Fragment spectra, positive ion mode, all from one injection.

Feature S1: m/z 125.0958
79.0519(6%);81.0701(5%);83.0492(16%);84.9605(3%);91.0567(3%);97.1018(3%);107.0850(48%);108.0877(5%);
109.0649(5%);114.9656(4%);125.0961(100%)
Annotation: The ion is C8H13O+. Confidence 1.00. tR 2.4 min.
Peak formulas, by exact mass: 125.0961: precursor; 109.0649: C7H9O+ (loss of CH4); 107.0850: C8H11+ (loss of H2O); 97.1018: C7H13+ (loss of CO); 83.0492: C5H7O+ (loss of C3H6); 81.0701: C6H9+ (loss of C2H4O)

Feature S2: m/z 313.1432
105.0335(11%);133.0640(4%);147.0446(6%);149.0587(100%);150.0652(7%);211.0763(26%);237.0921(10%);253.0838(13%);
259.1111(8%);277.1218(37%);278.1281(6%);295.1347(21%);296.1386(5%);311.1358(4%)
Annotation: The ion is C19H21O4+. Confidence 0.99. tR 3.5 min.
Peak formulas, by exact mass: 277.1218: C19H17O2+ (loss of 2 H2O); 259.1111: C19H15O+ (loss of 3 H2O); 237.0921: C16H13O2+ (loss of C3H8O2); 211.0763: C14H11O2+; 149.0587: C9H9O2+; 147.0446: C9H7O2+; 133.0640: C9H9O+; 105.0335: C7H5O+

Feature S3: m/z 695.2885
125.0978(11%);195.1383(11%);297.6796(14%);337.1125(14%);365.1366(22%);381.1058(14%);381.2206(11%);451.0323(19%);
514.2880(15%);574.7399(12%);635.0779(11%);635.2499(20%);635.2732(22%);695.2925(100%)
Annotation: Unknown. tR 4.8 min.

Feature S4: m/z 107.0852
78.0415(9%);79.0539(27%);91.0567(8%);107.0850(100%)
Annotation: The ion is C8H11+. Confidence 0.98. tR 2.4 min.
Peak formulas, by exact mass: 107.0850: precursor; 79.0539: C6H7+ (loss of C2H4)

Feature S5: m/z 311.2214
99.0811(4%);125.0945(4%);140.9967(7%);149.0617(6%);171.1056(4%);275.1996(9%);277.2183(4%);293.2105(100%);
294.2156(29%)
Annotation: C18H31O4+; most likely C18H30O4 as [M+H]+. No structure assigned. Confidence 0.92. tR 5.5 min.
Candidates for C18H30O4 [M+H]+, with the chance of each: Plymuthipyranone B, CCCCCCCCCC1CC(=O)C(=C(O)CCC)C(=O)O1 0.14; 3-(1-hydroxyoctylidene)-6-pentyloxane-2,4-dione, CCCCCCCC(O)=C1C(=O)CC(CCCCC)OC1=O 0.04; something else 0.82
Peak formulas, by exact mass: 293.2105: C18H29O3+ (loss of H2O); 275.1996: C18H27O2+ (loss of 2 H2O); 99.0811: C6H11O+

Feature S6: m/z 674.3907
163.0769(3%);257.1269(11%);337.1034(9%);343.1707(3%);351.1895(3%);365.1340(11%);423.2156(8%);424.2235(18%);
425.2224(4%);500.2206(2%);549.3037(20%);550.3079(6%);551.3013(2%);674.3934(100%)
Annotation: Unassigned. tR 3.8 min.

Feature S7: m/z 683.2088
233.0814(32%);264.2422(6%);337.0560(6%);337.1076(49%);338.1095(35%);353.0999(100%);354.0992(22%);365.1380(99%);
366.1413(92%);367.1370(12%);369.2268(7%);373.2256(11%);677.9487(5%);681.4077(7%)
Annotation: The ion is C36H36NaO12+. Confidence 0.94. tR 5.5 min.
Peak formulas, by exact mass: 365.1380: C22H21O5+; 354.0992: C25H15NaO+•; 338.1095: C27H14+•; 337.1076: C20H17O5+; 337.0560: C15H13O9+; 233.0814: C13H13O4+

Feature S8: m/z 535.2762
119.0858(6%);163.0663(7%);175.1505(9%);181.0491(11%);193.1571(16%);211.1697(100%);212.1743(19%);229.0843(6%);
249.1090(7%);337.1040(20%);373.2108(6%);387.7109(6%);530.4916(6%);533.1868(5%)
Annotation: The ion is C25H43O12+. Confidence 0.96. tR 2.8 min.
Peak formulas, by exact mass: 229.0843: C14H13O3+; 211.1697: C13H23O2+; 181.0491: C9H9O4+; 119.0858: C9H11+

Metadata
Organism or sample type: Homo sapiens
Mass spectrometer: maXis
Material: feces
Dataset: Danone fermentation study
